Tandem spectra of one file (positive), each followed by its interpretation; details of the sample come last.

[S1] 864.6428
(184.073, 100)
(603.529, 12) = C39H71O4+
(604.540, 12)
(605.545, 10) = C39H73O4+
(606.544, 5)
(207.996, 4)
(265.264, 4)
(189.165, 4)
(570.258, 3)
(389.316, 3)
(519.404, 3)
(861.610, 3)
(299.943, 3)
(324.237, 3)
(341.302, 3)
(649.848, 3)
(821.550, 3)
(263.201, 3)
(744.581, 3)
(245.229, 2)
(283.991, 2)
(408.280, 2)
ID: phosphatidylcholine; PC 42:5; C50H90NO8P; [M+H]+. RT 9.3 min.

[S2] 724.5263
(184.072, 100)
(361.273, 44)
(364.260, 14)
(185.075, 14)
(337.270, 14) = C21H37O3+
(666.481, 12) = C38H69NO6P+ (loss of C3H6O)
(542.489, 12) = C36H64NO2+
(279.266, 11) = C19H35O+
(362.275, 10)
(363.288, 9) = C23H39O3+
(339.285, 8) = C21H39O3+
(667.485, 7)
(583.505, 5) = C39H67O3+
(721.599, 4)
(186.077, 4)
(584.513, 3)
(266.280, 3)
(543.504, 3)
(133.098, 3)
(269.228, 3)
(203.177, 3)
(280.273, 3)
ID: Composition C41H75NO7P+; not identified further. Class: Glycerophospholipids. RT 9.3 min.

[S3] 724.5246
(184.072, 100)
(361.273, 36)
(364.260, 14)
(185.075, 13)
(542.488, 12) = C36H64NO2+
(337.273, 12) = C21H37O3+
(666.480, 11) = C38H69NO6P+ (loss of C3H6O)
(362.272, 9)
(363.287, 9) = C23H39O3+
(203.177, 6) = C15H23+
(279.266, 6) = C19H35O+
(266.283, 5) = C18H36N+
(186.076, 5)
(543.496, 5)
(667.485, 5)
(339.288, 5) = C21H39O3+
(146.979, 4)
(583.501, 4)
(365.266, 3)
(269.221, 3)
(133.100, 3)
(105.066, 3)
ID: Composition C41H75NO7P+; not identified further. Class: Glycerophospholipids. RT 9.3 min.

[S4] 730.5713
(339.286, 100) = C21H39O3+
(184.071, 82)
(337.271, 57) = C21H37O3+
(589.550, 24) = C39H73O3+
(340.291, 22)
(591.567, 17) = C39H75O3+
(392.292, 17) = C27H38NO+
(587.538, 15) = C39H71O3+
(338.279, 14)
(307.302, 11)
(590.555, 8)
(390.275, 6)
(363.284, 6) = C23H39O3+
(592.574, 5)
(308.293, 5) = C20H38NO+
(265.250, 5) = C18H33O+
(588.541, 5)
(97.066, 4)
(294.308, 4)
(669.472, 4)
(135.118, 3)
(466.330, 3)
ID: Composition C41H81NO7P+; not identified further. RT 9.3 min.

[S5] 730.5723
(339.288, 100) = C21H39O3+
(184.071, 89)
(337.272, 43) = C21H37O3+
(589.554, 20) = C39H73O3+
(392.292, 19) = C27H38NO+
(340.292, 15)
(338.274, 12)
(307.296, 9) = C21H39O+
(591.572, 8)
(390.275, 7)
(590.555, 7)
(587.538, 6) = C39H71O3+
(95.083, 6)
(135.118, 5)
(294.314, 4) = C20H40N+
(308.297, 4)
(289.293, 4)
(592.565, 3)
(393.297, 3)
(149.132, 3)
(265.254, 3)
(668.486, 3)
ID: Composition C41H81NO7P+; not identified further. RT 9.3 min.

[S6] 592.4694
(592.468, 100) = precursor
(104.105, 97) = C5H14NO+
(184.072, 72)
(124.997, 13)
(86.094, 9)
(105.108, 7)
(590.452, 3)
(574.461, 2)
(185.071, 2)
ID: Lipid LPC O-24:1 (C32H66NO6P, [M+H]+), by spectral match. RT 9.5 min.

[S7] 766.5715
(184.072, 100)
(707.497, 19) = C41H72O7P+ (loss of C3H9N)
(766.570, 12) = precursor
(146.980, 9)
(708.500, 8)
(627.532, 4)
(709.510, 4)
(561.524, 4)
(185.076, 3)
(583.506, 2)
ID: Composition C44H81NO7P+; not identified further. RT 9.6 min.

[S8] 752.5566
(361.273, 100)
(184.072, 61)
(362.276, 21)
(363.288, 20) = C23H39O3+
(392.293, 18) = C27H38NO+
(611.539, 15) = C41H71O3+
(389.302, 14) = C25H41O3+
(613.554, 13) = C41H73O3+
(390.276, 12)
(203.179, 11) = C15H23+
(364.290, 10)
(337.272, 8) = C21H37O3+
(307.296, 7) = C21H39O+
(612.546, 6)
(185.077, 6)
(609.524, 6)
(387.289, 5)
(204.179, 5)
(339.288, 5) = C21H39O3+
(119.084, 5) = C9H11+
(391.283, 5)
(121.098, 5)
ID: Composition C43H79NO7P+; not identified further. RT 9.7 min.

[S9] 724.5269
(184.072, 100)
(361.274, 32) = C26H35N+•
(585.524, 23)
(337.273, 18)
(185.075, 17)
(339.290, 16) = C24H37N+•
(364.260, 13)
(721.592, 13)
(720.586, 10)
(363.288, 9)
(587.536, 9) = C39H71O3+
(362.276, 8)
(724.526, 7) = precursor
(586.526, 7)
(542.488, 6) = C36H64NO2+
(583.508, 5) = C39H67O3+
(666.480, 4) = C38H69NO6P+ (loss of C3H6O)
(390.278, 4) = C27H36NO+
(681.483, 4) = C39H70O7P+ (loss of C2H5N)
(186.076, 4)
(392.293, 4)
(722.594, 4)
ID: Composition C41H75NO7P+; not identified further. RT 9.8 min.

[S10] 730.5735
(184.071, 100)
(339.288, 51) = C21H39O3+
(340.292, 13)
(337.272, 12) = C21H37O3+
(392.292, 9)
(589.553, 8) = C39H73O3+
(590.558, 6) = C35H77NO3P+
(591.569, 6) = C39H75O3+
(307.298, 5) = C21H39O+
(308.297, 4)
(587.542, 4)
(338.281, 4)
(185.075, 3)
(390.277, 3)
(265.255, 3)
(135.115, 3)
(588.541, 2)
(466.330, 2)
(393.296, 2)
(313.276, 2)
(95.083, 2)
ID: Composition C41H81NO7P+; not identified further. Class: Glycerophospholipids. RT 9.8 min.

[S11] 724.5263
(184.072, 100)
(361.273, 20)
(339.286, 14) = C21H39O3+
(337.271, 13) = C21H37O3+
(585.522, 13) = C39H69O3+
(185.075, 12)
(364.261, 10) = C25H34NO+
(363.288, 7)
(186.073, 7)
(542.492, 5)
(279.267, 5) = C19H35O+
(681.474, 5)
(587.536, 5) = C39H71O3+
(682.482, 5)
(666.483, 4) = C38H69NO6P+ (loss of C3H6O)
(586.525, 4)
(121.099, 4)
(721.594, 4)
(720.596, 4)
(362.273, 4)
(164.007, 3)
(161.134, 3)
ID: Composition C41H75NO7P+; not identified further. RT 9.8 min.

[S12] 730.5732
(184.072, 100)
(339.289, 67) = C24H37N+•
(337.273, 18)
(589.557, 18)
(340.290, 16)
(392.293, 9) = C27H38NO+
(591.571, 7)
(307.297, 6) = C21H39O+
(590.558, 6)
(338.277, 5)
(587.538, 4) = C39H71O3+
(341.291, 4)
(393.293, 4)
(390.276, 4)
(588.536, 3)
(586.528, 3)
(185.074, 3)
(592.574, 2)
(135.116, 2)
(247.243, 2)
(149.132, 2)
(107.086, 2)
ID: Composition C41H81NO7P+; not identified further. RT 9.9 min.

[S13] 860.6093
(262.251, 100) = C18H32N+
(518.494, 100)
(184.072, 73)
(519.497, 41)
(842.595, 19) = C46H84NO12+ (loss of H2O)
(263.256, 19)
(500.480, 19) = C34H62NO+
(843.601, 13)
(280.262, 12) = C18H34NO+
(501.485, 12) = C31H65O4+
(856.714, 9)
(520.500, 8)
(488.477, 6) = C33H62NO+
(250.251, 6) = C17H32N+
(281.268, 5)
(680.537, 4)
(489.485, 4)
(256.257, 4)
(502.493, 4) = C34H64NO+
(185.078, 3)
(857.700, 3)
(245.228, 3)
ID: Tentative: Hex2Cer 18:2;O2/16:0 (C46H85NO13, [M+H]+). RT 9.9 min.

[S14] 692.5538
(184.070, 100)
(549.489, 11)
(185.073, 11)
(109.098, 8)
(514.457, 6)
(131.065, 5)
(638.451, 5)
(249.169, 5)
(551.493, 4)
(230.113, 4) = C7H21NO5P+
(503.440, 4)
(284.291, 4)
(559.426, 4)
(357.059, 4)
(380.270, 4)
ID: Level 3: PC O-30:0 | C38H78NO7P | [M+H]+. RT 10.1 min.

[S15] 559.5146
(559.515, 100) = precursor
(280.260, 2)
(171.097, 2)
(109.100, 2) = C8H13+
(202.120, 2)
ID: Composition C34H68N2NaO2+; not identified further. Another ion of the same compound would help confirm this. RT 10.1 min.

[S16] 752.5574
(361.272, 100) = C23H37O3+
(184.071, 62)
(392.290, 29)
(363.286, 27) = C23H39O3+
(611.537, 21) = C41H71O3+
(362.275, 18)
(307.301, 18)
(146.979, 12)
(390.276, 11)
(109.100, 11) = C8H13+
(337.275, 11) = C24H35N+•
(612.541, 10) = C37H75NO3P+
(613.551, 10) = C41H73O3+
(697.481, 10)
(339.289, 9)
(95.083, 9)
(203.175, 9)
(164.005, 9)
(269.227, 9)
(93.065, 9)
(390.303, 8)
(551.496, 8) = C35H67O4+
ID: Composition C43H79NO7P+; not identified further. Class: Glycerophospholipids. RT 10.2 min.

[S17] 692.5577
(184.071, 100)
(638.448, 11)
(514.461, 10)
(692.553, 10) = precursor
(124.994, 7)
(95.082, 6)
(550.527, 5)
(603.475, 5)
(313.275, 5)
(549.495, 5) = C32H70O4P+
(311.287, 5)
(551.494, 5)
(653.317, 4)
(474.395, 4)
(225.256, 4)
(454.322, 4)
ID: Level 3: PC O-30:0 | C38H78NO7P | [M+H]+. RT 10.2 min.

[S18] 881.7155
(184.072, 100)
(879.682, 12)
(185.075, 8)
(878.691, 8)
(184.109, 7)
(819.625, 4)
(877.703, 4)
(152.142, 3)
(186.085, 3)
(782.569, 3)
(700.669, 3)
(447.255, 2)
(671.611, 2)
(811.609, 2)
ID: No confident match or formula. RT 10.2 min.

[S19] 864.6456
(184.072, 100)
(864.648, 13) = precursor
(860.626, 9)
(185.076, 9)
(520.499, 7)
(198.227, 6)
(147.128, 6)
(861.625, 6)
(538.511, 6) = C34H68NO3+
(137.130, 6)
(809.541, 6)
(358.296, 5)
(603.533, 4)
(681.596, 4)
(269.997, 4)
(247.153, 4)
(361.279, 4)
(390.319, 3)
(362.281, 3)
(412.229, 3)
(500.162, 3)
(795.591, 3)
ID: [M+H]+ of PC 42:5, C50H90NO8P (rule-based lipid annotation). RT 10.3 min.

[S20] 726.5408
(339.288, 100) = C21H39O3+
(585.523, 54)
(337.273, 51)
(184.071, 38)
(586.529, 28) = C35H73NO3P+
(390.277, 24) = C27H36NO+
(361.273, 23)
(587.541, 23)
(307.298, 19) = C21H39O+
(589.548, 15) = C39H73O3+
(392.295, 15)
(164.007, 13)
(123.118, 11)
(265.254, 10)
(330.279, 10)
(669.454, 9)
(545.448, 9)
(279.262, 9)
(111.116, 9) = C8H15+
(340.284, 9)
(365.302, 8) = C23H41O3+
(540.481, 8)
ID: Composition C41H77NO7P+; not identified further. RT 10.4 min.

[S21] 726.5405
(339.289, 100)
(585.518, 54) = C39H69O3+
(337.272, 41) = C21H37O3+
(586.530, 21) = C35H73NO3P+
(184.071, 18)
(340.286, 15)
(390.271, 14) = C20H41NO4P+
(392.288, 14) = C20H43NO4P+
(589.562, 13)
(587.537, 12) = C39H71O3+
(724.531, 12)
(361.273, 12)
(164.006, 9)
(109.101, 9) = C8H13+
(265.251, 7) = C18H33O+
(664.476, 6)
(95.081, 6)
(681.487, 6)
(269.223, 5) = C20H29+
(669.472, 5)
(682.499, 5)
(542.492, 5)
ID: Composition C41H77NO7P+; not identified further. Class: Glycerophospholipids. RT 10.4 min.

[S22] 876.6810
(184.071, 100)
(876.680, 29) = precursor
(874.665, 10)
(185.072, 9)
(186.075, 7)
(815.612, 4)
(819.584, 4)
(124.999, 4) = C2H6O4P+
(817.588, 4)
(601.507, 4)
(146.990, 4)
(98.987, 4)
(105.110, 3)
(817.879, 3)
(789.516, 3)
(808.613, 3)
(556.527, 3)
(689.638, 3)
(818.610, 3)
(123.116, 3)
(318.296, 3)
(819.664, 3)
ID: [M+H]+ of PC O-44:6, C52H94NO7P (rule-based lipid annotation). RT 10.5 min.

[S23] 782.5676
(184.072, 100)
(782.566, 30) = precursor
(723.491, 19) = C39H73NaO8P+ (loss of C3H9N)
(146.980, 17) = C2H5NaO4P+
(599.500, 14) = C39H67O4+
(724.493, 7)
(577.516, 7) = C37H69O4+
(600.506, 7)
(578.523, 3)
(725.496, 3)
(389.305, 3)
(86.095, 2)
ID: Composition C42H82NNaO8P+; not identified further. Class: Glycerophospholipids. RT 10.5 min.

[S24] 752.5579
(184.073, 100)
(361.273, 56)
(146.982, 21) = C4H4O4P+
(611.540, 18)
(363.286, 18) = C23H39O3+
(392.288, 15) = C20H43NO4P+
(185.076, 15)
(551.504, 14) = C38H65NO+•
(697.480, 13)
(186.077, 12)
(362.277, 11)
(573.484, 10) = C37H65O4+
(203.175, 10)
(748.616, 9)
(612.544, 8)
(121.099, 7) = C9H13+
(613.556, 7)
(339.283, 6)
(359.254, 6) = C23H35O3+
(709.513, 6) = C41H74O7P+ (loss of C2H5N)
(279.270, 5)
(307.301, 5)
ID: Composition C43H79NO7P+; not identified further. RT 10.7 min.

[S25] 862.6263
(264.268, 100) = C18H34N+
(520.509, 89)
(521.510, 36)
(502.496, 19) = C34H64NO+
(265.270, 16)
(844.616, 14)
(282.279, 12)
(522.514, 8)
(845.617, 6)
(252.267, 6) = C17H34N+
(503.504, 5)
(846.615, 5)
(490.496, 5) = C33H64NO+
(184.072, 4)
(253.271, 4)
(504.507, 4)
(256.262, 3) = C16H34NO+
(283.281, 3)
(266.278, 3)
(211.209, 2)
(682.560, 2) = C40H76NO7+
(523.510, 2)
ID: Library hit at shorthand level: Hex2Cer 18:1;O2/16:0 | C46H87NO13 | [M+H]+. RT 10.8 min.

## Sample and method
Species: Homo sapiens
Mass spectrometer: maXis
Material: sputum
Method: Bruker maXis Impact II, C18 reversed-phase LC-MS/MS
Clinical group: cystic fibrosis
Extract: ethyl acetate and methanol
Data set: Longitudinal CF Sputum Samples
